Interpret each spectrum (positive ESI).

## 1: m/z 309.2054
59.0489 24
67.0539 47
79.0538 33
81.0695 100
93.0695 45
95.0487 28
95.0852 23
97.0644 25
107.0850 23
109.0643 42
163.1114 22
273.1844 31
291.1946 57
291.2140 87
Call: The ion is C18H29O4+. Observed at 2.6 min. Collision energy 35.
Annotated peaks: 291.1946: C18H27O3+ loss of H2O; 273.1844: C18H25O2+ loss of 2 H2O; 163.1114: C11H15O+; 109.0643: C7H9O+; 107.0850: C8H11+; 97.0644: C6H9O+; 95.0852: C7H11+; 95.0487: C6H7O+; 93.0695: C7H9+; 81.0695: C6H9+; 79.0538: C6H7+; 67.0539: C5H7+; 59.0489: C3H7O+

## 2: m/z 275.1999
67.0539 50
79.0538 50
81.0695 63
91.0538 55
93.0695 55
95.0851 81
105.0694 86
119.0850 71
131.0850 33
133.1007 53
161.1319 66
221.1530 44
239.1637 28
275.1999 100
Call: The ion is C18H27O2+. Class: Fatty Acyls. May be an in-source fragment. Observed at 2.6 min. Collision energy 35.
Annotated peaks: 275.1999: precursor; 221.1530: C14H21O2+ loss of C4H6; 161.1319: C12H17+; 133.1007: C10H13+; 131.0850: C10H11+; 119.0850: C9H11+; 105.0694: C8H9+; 95.0851: C7H11+; 93.0695: C7H9+; 91.0538: C7H7+; 81.0695: C6H9+; 79.0538: C6H7+; 67.0539: C5H7+

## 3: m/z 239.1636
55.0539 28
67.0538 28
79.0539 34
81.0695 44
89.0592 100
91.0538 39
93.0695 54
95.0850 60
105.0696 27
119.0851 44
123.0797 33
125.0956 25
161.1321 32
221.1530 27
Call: The ion is C14H23O3+. Observed at 2.6 min. Collision energy 35.
Annotated peaks: 221.1530: C14H21O2+ loss of H2O; 161.1321: C12H17+ loss of C2H6O3; 125.0956: C8H13O+; 123.0797: C8H11O+; 119.0851: C9H11+; 105.0696: C8H9+; 95.0850: C7H11+; 93.0695: C7H9+; 91.0538: C7H7+; 81.0695: C6H9+; 79.0539: C6H7+; 67.0538: C5H7+; 55.0539: C4H7+

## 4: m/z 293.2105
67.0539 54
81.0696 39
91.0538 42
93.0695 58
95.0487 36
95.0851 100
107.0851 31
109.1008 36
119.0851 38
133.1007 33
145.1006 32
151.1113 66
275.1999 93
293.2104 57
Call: The ion is C18H29O3+. Observed at 2.6 min. Collision energy 35.
Annotated peaks: 293.2104: precursor; 275.1999: C18H27O2+ loss of H2O; 151.1113: C10H15O+; 145.1006: C11H13+; 133.1007: C10H13+; 119.0851: C9H11+; 109.1008: C8H13+; 107.0851: C8H11+; 95.0851: C7H11+; 95.0487: C6H7O+; 93.0695: C7H9+; 91.0538: C7H7+; 81.0696: C6H9+; 67.0539: C5H7+

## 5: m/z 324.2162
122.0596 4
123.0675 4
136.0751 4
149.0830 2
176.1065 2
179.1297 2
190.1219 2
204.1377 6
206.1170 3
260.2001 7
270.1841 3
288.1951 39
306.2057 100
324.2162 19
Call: Ion C18H30NO4+, likely [M+H]+ of C18H29NO4; structure open. Observed at 2.6 min. Collision energy 35.
Annotated peaks: 324.2162: precursor; 306.2057: C18H28NO3+ loss of H2O; 288.1951: C18H26NO2+ loss of 2 H2O; 260.2001: C17H26NO+ loss of CH2O2 + H2O; 204.1377: C13H18NO+; 136.0751: C8H10NO+; 122.0596: C7H8NO+

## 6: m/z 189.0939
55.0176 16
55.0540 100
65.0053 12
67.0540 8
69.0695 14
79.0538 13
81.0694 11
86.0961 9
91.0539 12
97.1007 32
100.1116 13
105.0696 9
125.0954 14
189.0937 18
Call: The ion is C9H17O2S+. Observed at 2.6 min. Collision energy 35.
Possible structures for C9H18O3S [M+H-H2O]+ (probability): C[S+]([O-])CCCCCCCC(=O)O (in silico) 0.22; other 0.78
Annotated peaks: 189.0937: precursor; 125.0954: C8H13O+ loss of CH4OS; 105.0696: C8H9+ loss of CH8O2S; 97.1007: C7H13+ loss of C2H4O2S; 91.0539: C7H7+ loss of C2H10O2S; 81.0694: C6H9+; 79.0538: C6H7+; 69.0695: C5H9+; 67.0540: C5H7+; 65.0053: CH5OS+; 55.0540: C4H7+; 55.0176: C3H3O+

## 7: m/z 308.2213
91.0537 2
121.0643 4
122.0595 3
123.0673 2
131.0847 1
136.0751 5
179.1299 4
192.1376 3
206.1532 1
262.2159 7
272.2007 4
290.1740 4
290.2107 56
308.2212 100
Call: Ion C18H30NO3+, likely [M+H]+ of C18H29NO3; structure open. Observed at 2.6 min. Collision energy 35.
Annotated peaks: 308.2212: precursor; 290.2107: C18H28NO2+ loss of H2O; 272.2007: C18H26NO+ loss of 2 H2O; 262.2159: C17H28NO+ loss of CH2O2; 192.1376: C12H18NO+; 136.0751: C8H10NO+; 122.0595: C7H8NO+; 121.0643: C8H9O+

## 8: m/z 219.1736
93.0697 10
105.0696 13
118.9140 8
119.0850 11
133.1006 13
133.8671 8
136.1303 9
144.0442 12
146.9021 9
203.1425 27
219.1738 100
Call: The ion is C15H23O+. Observed at 2.7 min. Collision energy 35.
Annotated peaks: 219.1738: precursor; 203.1425: C14H19O+ loss of CH4; 133.1006: C10H13+ loss of C5H10O; 119.0850: C9H11+; 105.0696: C8H9+; 93.0697: C7H9+

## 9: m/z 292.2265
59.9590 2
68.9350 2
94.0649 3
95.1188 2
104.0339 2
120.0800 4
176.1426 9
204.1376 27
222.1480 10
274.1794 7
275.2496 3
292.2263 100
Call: The ion is C18H30NO2+. Observed at 2.7 min. Collision energy 35.
Annotated peaks: 292.2263: precursor; 222.1480: C13H20NO2+ loss of C5H10; 204.1376: C13H18NO+ loss of C5H12O; 176.1426: C12H18N+; 120.0800: C8H10N+; 94.0649: C6H8N+

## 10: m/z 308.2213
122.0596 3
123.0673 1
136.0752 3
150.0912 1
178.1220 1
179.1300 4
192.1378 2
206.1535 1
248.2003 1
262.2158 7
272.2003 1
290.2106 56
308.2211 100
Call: Ion C18H30NO3+, likely [M+H]+ of C18H29NO3; structure open. Observed at 2.7 min. Collision energy 35.
Annotated peaks: 308.2211: precursor; 290.2106: C18H28NO2+ loss of H2O; 262.2158: C17H28NO+ loss of CH2O2; 136.0752: C8H10NO+; 122.0596: C7H8NO+

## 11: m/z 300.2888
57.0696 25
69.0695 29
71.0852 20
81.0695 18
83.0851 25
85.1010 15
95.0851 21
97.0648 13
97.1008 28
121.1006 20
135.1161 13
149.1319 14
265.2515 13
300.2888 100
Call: The ion is C18H38NO2+. Observed at 2.7 min. Collision energy 35.
Annotated peaks: 300.2888: precursor; 265.2515: C18H33O+ loss of H2O + NH3; 149.1319: C11H17+; 135.1161: C10H15+; 121.1006: C9H13+; 97.1008: C7H13+; 97.0648: C6H9O+; 95.0851: C7H11+; 85.1010: C6H13+; 83.0851: C6H11+; 81.0695: C6H9+; 71.0852: C5H11+; 69.0695: C5H9+; 57.0696: C4H9+

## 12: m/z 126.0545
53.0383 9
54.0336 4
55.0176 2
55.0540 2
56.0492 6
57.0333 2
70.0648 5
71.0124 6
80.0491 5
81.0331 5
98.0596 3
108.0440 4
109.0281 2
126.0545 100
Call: The ion is C6H8NO2+. Observed at 2.7 min. Collision energy 35.
Annotated peaks: 126.0545: precursor; 109.0281: C6H5O2+ loss of NH3; 108.0440: C6H6NO+ loss of H2O; 98.0596: C5H8NO+ loss of CO; 81.0331: C5H5O+ loss of CH3NO; 80.0491: C5H6N+ loss of CH2O2; 71.0124: C3H3O2+ loss of C3H5N; 70.0648: C4H8N+ loss of C2O2; 57.0333: C3H5O+ loss of C3H3NO; 56.0492: C3H6N+ loss of C3H2O2; 55.0540: C4H7+ loss of C2HNO2; 55.0176: C3H3O+ loss of C3H5NO; 54.0336: C3H4N+ loss of C3H4O2; 53.0383: C4H5+ loss of C2H3NO2

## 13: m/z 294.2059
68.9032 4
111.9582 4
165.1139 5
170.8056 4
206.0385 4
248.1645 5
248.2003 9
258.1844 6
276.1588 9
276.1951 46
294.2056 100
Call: Ion C17H28NO3+, likely [M+H]+ of C17H27NO3; structure open. Observed at 2.7 min. Collision energy 35.
Annotated peaks: 294.2056: precursor; 276.1951: C17H26NO2+ loss of H2O; 258.1844: C17H24NO+ loss of 2 H2O; 248.2003: C16H26NO+ loss of CH2O2; 248.1645: C15H22NO2+ loss of C2H6O; 165.1139: C10H15NO+•

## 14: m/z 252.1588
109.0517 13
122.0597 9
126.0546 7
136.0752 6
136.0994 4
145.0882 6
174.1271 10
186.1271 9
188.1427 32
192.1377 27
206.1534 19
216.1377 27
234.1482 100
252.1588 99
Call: Ion C14H22NO3+, likely [M+H]+ of C14H21NO3; structure open. Observed at 2.7 min. Collision energy 35.
Annotated peaks: 252.1588: precursor; 234.1482: C14H20NO2+ loss of H2O; 216.1377: C14H18NO+ loss of 2 H2O; 206.1534: C13H20NO+ loss of CH2O2; 192.1377: C12H18NO+ loss of C2H4O2; 188.1427: C13H18N+ loss of CH2O2 + H2O; 186.1271: C13H16N+ loss of CH6O3; 174.1271: C12H16N+ loss of C2H6O3; 136.0752: C8H10NO+; 126.0546: C6H8NO2+; 122.0597: C7H8NO+; 109.0517: C6H7NO+•

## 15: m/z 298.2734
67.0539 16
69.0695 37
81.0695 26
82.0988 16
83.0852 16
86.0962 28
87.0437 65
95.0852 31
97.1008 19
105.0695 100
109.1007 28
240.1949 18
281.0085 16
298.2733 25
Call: The ion is C18H36NO2+. Observed at 2.8 min. Collision energy 35.
Annotated peaks: 298.2733: precursor; 240.1949: C14H26NO2+ loss of C4H10; 109.1007: C8H13+; 105.0695: C8H9+; 97.1008: C7H13+; 95.0852: C7H11+; 87.0437: C4H7O2+; 86.0962: C5H12N+; 83.0852: C6H11+; 81.0695: C6H9+; 69.0695: C5H9+; 67.0539: C5H7+

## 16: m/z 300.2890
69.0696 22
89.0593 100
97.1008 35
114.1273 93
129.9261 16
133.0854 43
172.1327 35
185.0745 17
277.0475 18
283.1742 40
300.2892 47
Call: The ion is C18H38NO2+. Observed at 2.8 min. Collision energy 35.
Annotated peaks: 300.2892: precursor; 172.1327: C9H18NO2+; 114.1273: C7H16N+; 97.1008: C7H13+; 69.0696: C5H9+

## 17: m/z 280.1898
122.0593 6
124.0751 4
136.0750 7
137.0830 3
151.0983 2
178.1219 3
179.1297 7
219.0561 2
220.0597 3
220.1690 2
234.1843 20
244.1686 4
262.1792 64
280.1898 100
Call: Ion C16H26NO3+, likely [M+H]+ of C16H25NO3; structure open. Observed at 2.8 min. Collision energy 35.
Annotated peaks: 280.1898: precursor; 262.1792: C16H24NO2+ loss of H2O; 244.1686: C16H22NO+ loss of 2 H2O; 234.1843: C15H24NO+ loss of CH2O2; 179.1297: C11H17NO+•; 178.1219: C11H16NO+; 136.0750: C8H10NO+; 124.0751: C7H10NO+; 122.0593: C7H8NO+

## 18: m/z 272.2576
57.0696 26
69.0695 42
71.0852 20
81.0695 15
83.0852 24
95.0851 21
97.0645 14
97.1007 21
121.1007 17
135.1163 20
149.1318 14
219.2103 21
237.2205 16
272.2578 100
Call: The ion is C16H34NO2+. Observed at 2.8 min. Collision energy 35.
Annotated peaks: 272.2578: precursor; 237.2205: C16H29O+ loss of H2O + NH3; 219.2103: C16H27+ loss of 2 H2O + NH3; 149.1318: C11H17+; 135.1163: C10H15+; 121.1007: C9H13+; 97.1007: C7H13+; 97.0645: C6H9O+; 95.0851: C7H11+; 83.0852: C6H11+; 81.0695: C6H9+; 71.0852: C5H11+; 69.0695: C5H9+; 57.0696: C4H9+

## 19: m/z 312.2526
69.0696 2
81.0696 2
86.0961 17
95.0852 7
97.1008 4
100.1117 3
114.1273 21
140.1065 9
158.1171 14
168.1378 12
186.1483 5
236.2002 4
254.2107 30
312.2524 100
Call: The ion is C18H34NO3+. Observed at 2.8 min. Collision energy 35.
Annotated peaks: 312.2524: precursor; 254.2107: C15H28NO2+ loss of C3H6O; 236.2002: C15H26NO+ loss of C3H8O2; 186.1483: C10H20NO2+; 168.1378: C10H18NO+; 158.1171: C8H16NO2+; 140.1065: C8H14NO+; 114.1273: C7H16N+; 100.1117: C6H14N+; 97.1008: C7H13+; 95.0852: C7H11+; 86.0961: C5H12N+; 81.0696: C6H9+; 69.0696: C5H9+

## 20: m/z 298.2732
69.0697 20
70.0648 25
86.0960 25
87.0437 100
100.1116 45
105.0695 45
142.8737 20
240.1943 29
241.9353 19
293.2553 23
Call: The ion is C18H36NO2+. Observed at 2.8 min. Collision energy 35.
Annotated peaks: 240.1943: C14H26NO2+ loss of C4H10; 105.0695: C8H9+; 100.1116: C6H14N+; 87.0437: C4H7O2+; 86.0960: C5H12N+; 70.0648: C4H8N+; 69.0697: C5H9+

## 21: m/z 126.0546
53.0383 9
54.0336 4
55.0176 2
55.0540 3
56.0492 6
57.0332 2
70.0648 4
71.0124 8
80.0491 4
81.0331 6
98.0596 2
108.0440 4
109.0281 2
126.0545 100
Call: The ion is C6H8NO2+. Observed at 2.8 min. Collision energy 35.
Annotated peaks: 126.0545: precursor; 109.0281: C6H5O2+ loss of NH3; 108.0440: C6H6NO+ loss of H2O; 98.0596: C5H8NO+ loss of CO; 81.0331: C5H5O+ loss of CH3NO; 80.0491: C5H6N+ loss of CH2O2; 71.0124: C3H3O2+ loss of C3H5N; 70.0648: C4H8N+ loss of C2O2; 57.0332: C3H5O+ loss of C3H3NO; 56.0492: C3H6N+ loss of C3H2O2; 55.0540: C4H7+ loss of C2HNO2; 55.0176: C3H3O+ loss of C3H5NO; 54.0336: C3H4N+ loss of C3H4O2; 53.0383: C4H5+ loss of C2H3NO2

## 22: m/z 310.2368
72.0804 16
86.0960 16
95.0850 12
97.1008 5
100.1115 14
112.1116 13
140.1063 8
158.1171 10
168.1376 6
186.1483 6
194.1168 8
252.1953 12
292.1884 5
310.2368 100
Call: The ion is C18H32NO3+. Observed at 2.8 min. Collision energy 35.
Annotated peaks: 310.2368: precursor; 252.1953: C15H26NO2+ loss of C3H6O; 194.1168: C11H16NO2+; 186.1483: C10H20NO2+; 168.1376: C10H18NO+; 158.1171: C8H16NO2+; 140.1063: C8H14NO+; 112.1116: C7H14N+; 100.1115: C6H14N+; 97.1008: C7H13+; 95.0850: C7H11+; 86.0960: C5H12N+; 72.0804: C4H10N+

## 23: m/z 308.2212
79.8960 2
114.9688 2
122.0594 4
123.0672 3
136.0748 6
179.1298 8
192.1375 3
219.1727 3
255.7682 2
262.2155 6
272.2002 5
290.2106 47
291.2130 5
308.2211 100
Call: Ion C18H30NO3+, likely [M+H]+ of C18H29NO3; structure open. Observed at 2.8 min. Collision energy 35.
Annotated peaks: 308.2211: precursor; 290.2106: C18H28NO2+ loss of H2O; 272.2002: C18H26NO+ loss of 2 H2O; 262.2155: C17H28NO+ loss of CH2O2; 219.1727: C15H23O+ loss of C3H7NO2; 192.1375: C12H18NO+; 179.1298: C11H17NO+•; 136.0748: C8H10NO+; 122.0594: C7H8NO+

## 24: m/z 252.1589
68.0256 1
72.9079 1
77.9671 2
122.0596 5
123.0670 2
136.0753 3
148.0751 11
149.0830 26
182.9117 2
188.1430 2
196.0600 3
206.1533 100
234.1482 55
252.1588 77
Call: Ion C14H22NO3+, likely [M+H]+ of C14H21NO3; structure open. Observed at 2.8 min. Collision energy 35.
Annotated peaks: 252.1588: precursor; 234.1482: C14H20NO2+ loss of H2O; 206.1533: C13H20NO+ loss of CH2O2; 149.0830: C9H11NO+•; 148.0751: C9H10NO+; 122.0596: C7H8NO+

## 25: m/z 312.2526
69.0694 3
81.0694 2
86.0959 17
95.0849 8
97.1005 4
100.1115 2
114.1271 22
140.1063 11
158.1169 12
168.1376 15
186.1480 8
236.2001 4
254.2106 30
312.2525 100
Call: The ion is C18H34NO3+. May be an in-source fragment. Observed at 2.8 min. Collision energy 35.
Annotated peaks: 312.2525: precursor; 254.2106: C15H28NO2+ loss of C3H6O; 236.2001: C15H26NO+ loss of C3H8O2; 186.1480: C10H20NO2+; 168.1376: C10H18NO+; 158.1169: C8H16NO2+; 140.1063: C8H14NO+; 114.1271: C7H16N+; 100.1115: C6H14N+; 97.1005: C7H13+; 95.0849: C7H11+; 86.0959: C5H12N+; 81.0694: C6H9+; 69.0694: C5H9+

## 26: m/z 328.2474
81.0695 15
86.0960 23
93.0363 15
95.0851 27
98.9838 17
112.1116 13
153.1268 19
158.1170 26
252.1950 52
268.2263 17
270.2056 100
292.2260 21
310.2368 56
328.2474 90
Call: Ion C18H34NO4+, likely [M+H]+ of C18H33NO4; structure open. Observed at 2.9 min. Collision energy 35.
Annotated peaks: 328.2474: precursor; 310.2368: C18H32NO3+ loss of H2O; 292.2260: C18H30NO2+ loss of 2 H2O; 270.2056: C15H28NO3+ loss of C3H6O; 268.2263: C16H30NO2+ loss of C2H4O2; 252.1950: C15H26NO2+ loss of C3H8O2; 158.1170: C8H16NO2+; 153.1268: C10H17O+; 112.1116: C7H14N+; 95.0851: C7H11+; 86.0960: C5H12N+; 81.0695: C6H9+

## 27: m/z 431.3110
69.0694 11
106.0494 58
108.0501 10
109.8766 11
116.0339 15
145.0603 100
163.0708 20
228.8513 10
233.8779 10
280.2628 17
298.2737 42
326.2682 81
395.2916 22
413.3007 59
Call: Ion C22H43N2O6+, likely [M+H]+ of C22H42N2O6; structure open. Observed at 2.9 min. Collision energy 35.
Possible structures for C22H42N2O6 [M+H]+ (probability): N-3-hydroxy-13-methyl-hexadecanoyl glycyl-serine, CC(C)CCCCCCCCCCCC(O)CC(=O)NCC(=O)NC(CO)C(=O)O 0.30; CCCCCCCCCCCCCCC(O)CC(=O)NCC(=O)NC(CO)C(=O)O (in silico) 0.03; CCCC(C)CCCCCCCCCC(O)CC(=O)NCC(=O)NC(CO)C(=O)O 0.03; other 0.64
Annotated peaks: 413.3007: C22H41N2O5+ loss of H2O; 326.2682: C19H36NO3+; 298.2737: C18H36NO2+; 280.2628: C18H34NO+; 163.0708: C5H11N2O4+; 145.0603: C5H9N2O3+; 116.0339: C4H6NO3+; 106.0494: C3H8NO3+; 69.0694: C5H9+

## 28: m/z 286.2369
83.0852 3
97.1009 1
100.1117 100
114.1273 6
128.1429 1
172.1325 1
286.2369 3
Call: The ion is C16H32NO3+. Observed at 2.9 min. Collision energy 35.
Annotated peaks: 286.2369: precursor; 114.1273: C7H16N+; 100.1117: C6H14N+

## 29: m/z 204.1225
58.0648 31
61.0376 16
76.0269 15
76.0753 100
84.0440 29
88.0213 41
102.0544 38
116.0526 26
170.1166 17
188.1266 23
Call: The ion is C9H18NO4+. Observed at 2.9 min. Collision energy 35.
Annotated peaks: 102.0544: C4H8NO2+; 84.0440: C4H6NO+; 76.0753: C3H10NO+; 58.0648: C3H8N+

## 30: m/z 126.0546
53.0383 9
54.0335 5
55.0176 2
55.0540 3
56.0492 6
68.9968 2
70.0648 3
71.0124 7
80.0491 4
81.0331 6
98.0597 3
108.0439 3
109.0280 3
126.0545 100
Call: The ion is C6H8NO2+. Observed at 2.9 min. Collision energy 35.
Annotated peaks: 126.0545: precursor; 109.0280: C6H5O2+ loss of NH3; 108.0439: C6H6NO+ loss of H2O; 98.0597: C5H8NO+ loss of CO; 81.0331: C5H5O+ loss of CH3NO; 80.0491: C5H6N+ loss of CH2O2; 71.0124: C3H3O2+ loss of C3H5N; 70.0648: C4H8N+ loss of C2O2; 68.9968: C3HO2+ loss of C3H7N; 56.0492: C3H6N+ loss of C3H2O2; 55.0540: C4H7+ loss of C2HNO2; 55.0176: C3H3O+ loss of C3H5NO; 54.0335: C3H4N+ loss of C3H4O2; 53.0383: C4H5+ loss of C2H3NO2

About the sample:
Species: Homo sapiens
Instrument: Obitrap ID-X Tribrid
Study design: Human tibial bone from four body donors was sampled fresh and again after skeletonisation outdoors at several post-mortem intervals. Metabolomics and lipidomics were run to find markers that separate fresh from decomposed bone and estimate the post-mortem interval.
Time: 872 days post-mortem
Method: HILIC, positive ESI, metabolomics
Clinical group: deceased body donor
Decomposition stage: Skeletonised
Material: tibial bone
Title: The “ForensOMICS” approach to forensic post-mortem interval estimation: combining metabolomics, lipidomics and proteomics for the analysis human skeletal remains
